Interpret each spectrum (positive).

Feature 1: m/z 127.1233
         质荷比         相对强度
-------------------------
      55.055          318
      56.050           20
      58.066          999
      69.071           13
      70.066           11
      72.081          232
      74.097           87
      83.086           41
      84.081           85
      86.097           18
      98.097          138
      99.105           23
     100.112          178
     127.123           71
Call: Ion formula C7H15N2+; adduct and structure open. Confidence 0.99. Elutes at 709 s. CE 40.
Peak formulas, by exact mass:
55.055 = C4H7+ (loss of C3H8N2)
58.066 = C3H8N+ (loss of C4H7N)
72.081 = C4H10N+ (loss of C3H5N)
74.097 = C4H12N+ (loss of C3H3N)
83.086 = C6H11+ (loss of CH4N2)
84.081 = C5H10N+ (loss of C2H5N)
98.097 = C6H12N+ (loss of CH3N)
100.112 = C6H14N+ (loss of HCN)
127.123 = C7H15N2+ precursor

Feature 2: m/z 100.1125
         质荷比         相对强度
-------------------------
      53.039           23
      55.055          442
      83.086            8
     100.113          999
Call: Ion formula C6H14N+; adduct and structure open. Confidence 1.00. Elutes at 713 s. CE 40.
Peak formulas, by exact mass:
53.039 = C4H5+ (loss of C2H9N)
55.055 = C4H7+ (loss of C2H7N)
100.113 = C6H14N+ precursor

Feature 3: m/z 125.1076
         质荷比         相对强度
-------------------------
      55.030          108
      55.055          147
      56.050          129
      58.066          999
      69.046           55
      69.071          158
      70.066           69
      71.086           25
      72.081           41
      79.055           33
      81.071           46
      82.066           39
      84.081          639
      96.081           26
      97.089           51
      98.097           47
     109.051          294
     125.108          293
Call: Ion formula C7H13N2+; adduct and structure open. Confidence 0.94. Elutes at 709 s. CE 40.
Peak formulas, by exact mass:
55.030 = C2H3N2+ (loss of C5H10)
55.055 = C4H7+ (loss of C3H6N2)
56.050 = C3H6N+ (loss of C4H7N)
58.066 = C3H8N+ (loss of C4H5N)
69.046 = C3H5N2+ (loss of C4H8)
69.071 = C5H9+ (loss of C2H4N2)
70.066 = C4H8N+ (loss of C3H5N)
72.081 = C4H10N+ (loss of C3H3N)
81.071 = C6H9+ (loss of CH4N2)
84.081 = C5H10N+ (loss of C2H3N)
98.097 = C6H12N+ (loss of HCN)
125.108 = C7H13N2+ precursor

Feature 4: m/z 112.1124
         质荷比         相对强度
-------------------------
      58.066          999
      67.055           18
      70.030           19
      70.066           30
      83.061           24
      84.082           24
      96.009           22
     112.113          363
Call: Ion formula C7H14N+; adduct and structure open. Confidence 0.91. Elutes at 712 s. CE 40.
Peak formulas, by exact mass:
58.066 = C3H8N+ (loss of C4H6)
112.113 = C7H14N+ precursor
Possible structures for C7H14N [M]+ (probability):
0.41 1,1-dimethyl-3,6-dihydro-2H-pyridin-1-ium, C[N+]1(C)CC=CCC1
0.03 C=CC1CC[N+]1(C)C (in silico)
0.56 none of these

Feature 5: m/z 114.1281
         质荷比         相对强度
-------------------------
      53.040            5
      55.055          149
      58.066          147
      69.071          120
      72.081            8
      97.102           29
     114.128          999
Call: Ion C7H16N+, likely [M+H]+ of C7H15N; structure open. Confidence 0.95. Elutes at 712 s. CE 40.
Peak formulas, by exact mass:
55.055 = C4H7+ (loss of C3H9N)
58.066 = C3H8N+ (loss of C4H8)
69.071 = C5H9+ (loss of C2H7N)
72.081 = C4H10N+ (loss of C3H6)
97.102 = C7H13+ (loss of NH3)
114.128 = C7H16N+ precursor

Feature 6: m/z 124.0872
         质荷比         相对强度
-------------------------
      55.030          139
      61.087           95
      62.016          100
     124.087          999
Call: Ion formula C6H10N3+; adduct and structure open. Confidence 0.90. Elutes at 710 s. CE 40.
Peak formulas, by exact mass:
55.030 = C2H3N2+ (loss of C4H7N)
124.087 = C6H10N3+ precursor
Possible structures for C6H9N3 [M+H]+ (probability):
0.06 1-prop-2-enyl-2H-1,3,5-triazine, C=CCN1C=NC=NC1
0.04 1-cyclopropyl-2H-1,3,5-triazine, C1=NC=NCN1C1CC1
0.90 none of these

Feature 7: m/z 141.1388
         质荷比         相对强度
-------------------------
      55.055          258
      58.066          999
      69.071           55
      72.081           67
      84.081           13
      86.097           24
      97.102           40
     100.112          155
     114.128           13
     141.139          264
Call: Ion C8H17N2+, likely [M+H]+ of C8H16N2; structure open. Confidence 0.85. Elutes at 709 s. CE 40.
Peak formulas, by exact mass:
55.055 = C4H7+ (loss of C4H10N2)
58.066 = C3H8N+ (loss of C5H9N)
69.071 = C5H9+ (loss of C3H8N2)
72.081 = C4H10N+ (loss of C4H7N)
100.112 = C6H14N+ (loss of C2H3N)
141.139 = C8H17N2+ precursor

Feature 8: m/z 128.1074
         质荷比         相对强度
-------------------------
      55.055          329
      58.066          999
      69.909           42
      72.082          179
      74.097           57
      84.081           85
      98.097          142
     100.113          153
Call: Ion formula C7H14NO+; adduct and structure open. Confidence 0.96. Elutes at 710 s. CE 40.
Peak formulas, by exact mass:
55.055 = C4H7+ (loss of C3H7NO)
58.066 = C3H8N+ (loss of C4H6O)
72.082 = C4H10N+ (loss of C3H4O)
74.097 = C4H12N+ (loss of C3H2O)
84.081 = C5H10N+ (loss of C2H4O)
98.097 = C6H12N+ (loss of CH2O)
100.113 = C6H14N+ (loss of CO)

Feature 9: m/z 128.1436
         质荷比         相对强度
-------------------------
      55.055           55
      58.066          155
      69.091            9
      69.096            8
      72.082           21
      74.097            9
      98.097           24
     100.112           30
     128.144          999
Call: Ion formula C8H18N+; adduct and structure open. Confidence 1.00. Elutes at 711 s. CE 40.
Peak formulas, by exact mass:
55.055 = C4H7+ (loss of C4H11N)
58.066 = C3H8N+ (loss of C5H10)
72.082 = C4H10N+ (loss of C4H8)
74.097 = C4H12N+ (loss of C4H6)
98.097 = C6H12N+ (loss of C2H6)
100.112 = C6H14N+ (loss of C2H4)
128.144 = C8H18N+ precursor

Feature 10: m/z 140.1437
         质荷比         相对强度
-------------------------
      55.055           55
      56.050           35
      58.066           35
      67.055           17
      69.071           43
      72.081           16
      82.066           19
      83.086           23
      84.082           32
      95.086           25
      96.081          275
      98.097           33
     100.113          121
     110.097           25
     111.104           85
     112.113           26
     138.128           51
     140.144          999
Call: Ion formula C9H18N+; adduct and structure open. Confidence 0.99. Elutes at 714 s. CE 40.
Peak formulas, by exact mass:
55.055 = C4H7+ (loss of C5H11N)
56.050 = C3H6N+ (loss of C6H12)
58.066 = C3H8N+ (loss of C6H10)
67.055 = C5H7+ (loss of C4H11N)
69.071 = C5H9+ (loss of C4H9N)
72.081 = C4H10N+ (loss of C5H8)
82.066 = C5H8N+ (loss of C4H10)
83.086 = C6H11+ (loss of C3H7N)
84.082 = C5H10N+ (loss of C4H8)
95.086 = C7H11+ (loss of C2H7N)
96.081 = C6H10N+ (loss of C3H8)
98.097 = C6H12N+ (loss of C3H6)
100.113 = C6H14N+ (loss of C3H4)
110.097 = C7H12N+ (loss of C2H6)
112.113 = C7H14N+ (loss of C2H4)
140.144 = C9H18N+ precursor

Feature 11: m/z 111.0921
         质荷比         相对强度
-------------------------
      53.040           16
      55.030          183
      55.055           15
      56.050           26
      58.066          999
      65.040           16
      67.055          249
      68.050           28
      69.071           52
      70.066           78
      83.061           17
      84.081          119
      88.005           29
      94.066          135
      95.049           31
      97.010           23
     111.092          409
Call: Ion formula C6H11N2+; adduct and structure open. Confidence 0.97. Elutes at 708 s. CE 40.
Peak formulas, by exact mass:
55.030 = C2H3N2+ (loss of C4H8)
58.066 = C3H8N+ (loss of C3H3N)
67.055 = C5H7+ (loss of CH4N2)
69.071 = C5H9+ (loss of CH2N2)
70.066 = C4H8N+ (loss of C2H3N)
84.081 = C5H10N+ (loss of HCN)
94.066 = C6H8N+ (loss of NH3)
111.092 = C6H11N2+ precursor

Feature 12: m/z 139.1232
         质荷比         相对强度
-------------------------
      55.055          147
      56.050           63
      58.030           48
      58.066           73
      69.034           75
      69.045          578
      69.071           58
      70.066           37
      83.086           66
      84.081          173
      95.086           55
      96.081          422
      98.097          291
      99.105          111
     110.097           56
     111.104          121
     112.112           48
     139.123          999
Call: Ion formula C8H15N2+; adduct and structure open. Confidence 0.99. Elutes at 707 s. CE 40.
Peak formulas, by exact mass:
55.055 = C4H7+ (loss of C4H8N2)
56.050 = C3H6N+ (loss of C5H9N)
58.066 = C3H8N+ (loss of C5H7N)
69.045 = C3H5N2+ (loss of C5H10)
69.071 = C5H9+ (loss of C3H6N2)
70.066 = C4H8N+ (loss of C4H7N)
83.086 = C6H11+ (loss of C2H4N2)
84.081 = C5H10N+ (loss of C3H5N)
95.086 = C7H11+ (loss of CH4N2)
96.081 = C6H10N+ (loss of C2H5N)
98.097 = C6H12N+ (loss of C2H3N)
110.097 = C7H12N+ (loss of CH3N)
112.112 = C7H14N+ (loss of HCN)
139.123 = C8H15N2+ precursor

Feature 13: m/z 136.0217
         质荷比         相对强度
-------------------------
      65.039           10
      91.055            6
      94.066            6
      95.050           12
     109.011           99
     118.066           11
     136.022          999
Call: Ion formula C7H6NS+; adduct and structure open. Likely class: Benzothiazoles. Confidence 1.00. Elutes at 712 s. CE 40.
Peak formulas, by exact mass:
65.039 = C5H5+ (loss of C2HNS)
109.011 = C6H5S+ (loss of HCN)
136.022 = C7H6NS+ precursor

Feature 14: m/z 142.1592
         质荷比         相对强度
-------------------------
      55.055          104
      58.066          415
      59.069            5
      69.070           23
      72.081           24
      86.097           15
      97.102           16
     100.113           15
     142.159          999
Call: Ion formula C9H20N+; adduct and structure open. Confidence 0.99. Elutes at 712 s. CE 40.
Peak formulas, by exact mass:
55.055 = C4H7+ (loss of C5H13N)
58.066 = C3H8N+ (loss of C6H12)
69.070 = C5H9+ (loss of C4H11N)
72.081 = C4H10N+ (loss of C5H10)
142.159 = C9H20N+ precursor

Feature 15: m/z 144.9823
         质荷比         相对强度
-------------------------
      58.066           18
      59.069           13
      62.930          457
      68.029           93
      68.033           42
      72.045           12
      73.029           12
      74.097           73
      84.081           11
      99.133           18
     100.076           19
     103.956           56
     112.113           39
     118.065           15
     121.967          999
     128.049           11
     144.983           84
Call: Not annotated. Elutes at 707 s. CE 40.

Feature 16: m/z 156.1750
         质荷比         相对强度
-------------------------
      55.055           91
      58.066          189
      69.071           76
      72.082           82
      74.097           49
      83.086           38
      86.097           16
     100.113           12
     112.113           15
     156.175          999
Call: Ion formula C10H22N+; adduct and structure open. Confidence 0.99. Elutes at 713 s. CE 40.
Peak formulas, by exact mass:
55.055 = C4H7+
58.066 = C3H8N+ (loss of C7H14)
69.071 = C5H9+ (loss of C5H13N)
72.082 = C4H10N+ (loss of C6H12)
74.097 = C4H12N+ (loss of C6H10)
83.086 = C6H11+ (loss of C4H11N)
86.097 = C5H12N+ (loss of C5H10)
100.113 = C6H14N+ (loss of C4H8)
112.113 = C7H14N+ (loss of C3H8)
156.175 = C10H22N+ precursor

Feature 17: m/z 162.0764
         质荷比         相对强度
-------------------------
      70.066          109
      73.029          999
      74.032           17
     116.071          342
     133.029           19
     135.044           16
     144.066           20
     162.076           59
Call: Ion formula C6H12NO4+; adduct and structure open. Confidence 0.99. Elutes at 710 s. CE 40.
Peak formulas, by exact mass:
70.066 = C4H8N+ (loss of C2H4O4)
73.029 = C3H5O2+ (loss of C3H7NO2)
116.071 = C5H10NO2+ (loss of CH2O2)
162.076 = C6H12NO4+ precursor

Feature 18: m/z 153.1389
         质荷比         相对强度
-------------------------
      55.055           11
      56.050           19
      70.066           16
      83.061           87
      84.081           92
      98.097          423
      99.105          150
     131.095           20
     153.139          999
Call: Ion formula C9H17N2+; adduct and structure open. Confidence 0.99. Elutes at 712 s. CE 40.
Peak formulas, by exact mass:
56.050 = C3H6N+ (loss of C6H11N)
83.061 = C4H7N2+ (loss of C5H10)
84.081 = C5H10N+ (loss of C4H7N)
98.097 = C6H12N+ (loss of C3H5N)
153.139 = C9H17N2+ precursor

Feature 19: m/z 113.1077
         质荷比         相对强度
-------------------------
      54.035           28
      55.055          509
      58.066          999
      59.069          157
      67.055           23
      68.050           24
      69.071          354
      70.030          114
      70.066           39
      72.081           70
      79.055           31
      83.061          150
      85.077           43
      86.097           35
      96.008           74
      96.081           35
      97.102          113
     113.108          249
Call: Ion formula C6H13N2+; adduct and structure open. Confidence 0.99. Elutes at 710 s. CE 40.
Peak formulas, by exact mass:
55.055 = C4H7+ (loss of C2H6N2)
58.066 = C3H8N+ (loss of C3H5N)
69.071 = C5H9+ (loss of CH4N2)
72.081 = C4H10N+ (loss of C2H3N)
83.061 = C4H7N2+ (loss of C2H6)
85.077 = C4H9N2+ (loss of C2H4)
113.108 = C6H13N2+ precursor

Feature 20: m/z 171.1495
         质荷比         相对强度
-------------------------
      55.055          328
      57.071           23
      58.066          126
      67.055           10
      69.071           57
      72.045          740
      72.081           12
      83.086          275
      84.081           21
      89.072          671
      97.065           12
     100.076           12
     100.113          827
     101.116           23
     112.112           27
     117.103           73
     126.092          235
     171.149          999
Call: Ion C9H19N2O+, likely [M+H]+ of C9H18N2O; structure open. Confidence 0.90. Elutes at 710 s. CE 40.
Peak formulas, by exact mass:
55.055 = C4H7+
58.066 = C3H8N+
69.071 = C5H9+
72.045 = C3H6NO+ (loss of C6H13N)
83.086 = C6H11+ (loss of C3H8N2O)
89.072 = C3H9N2O+ (loss of C6H10)
100.113 = C6H14N+ (loss of C3H5NO)
117.103 = C5H13N2O+ (loss of C4H6)
126.092 = C7H12NO+ (loss of C2H7N)
171.149 = C9H19N2O+ precursor

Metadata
Sample origin: Mus musculus
Acquired on: ABI Sciex 5600 TripleTOF
Material: Feces
Treatment: ovariectomy plus saline injection
Sample: chromatography: Reversed phase; ACQUITY UPLC BEH C18 (100 x 2.1mm,1.7um); sample source: feces
Study: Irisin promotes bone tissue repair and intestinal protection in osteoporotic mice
